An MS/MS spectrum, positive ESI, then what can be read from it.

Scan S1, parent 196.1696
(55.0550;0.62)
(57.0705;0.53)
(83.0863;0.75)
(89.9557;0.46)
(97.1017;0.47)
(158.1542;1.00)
Ion formula C12H22NO+; adduct and structure open. Confidence 0.98. Eluted at 35.2 min.
Peak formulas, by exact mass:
158.1542 C9H20NO+ (loss of C3H2)
97.1017 C7H13+ (loss of C5H9NO)
83.0863 C6H11+ (loss of C6H11NO)
57.0705 C4H9+ (loss of C8H13NO)
55.0550 C4H7+ (loss of C8H15NO)

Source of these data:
Source given for the study: Water
Method: in-house method, reversed-phase LC-HRMS
Material: drinking water passive sampler extract
Keywords: Network
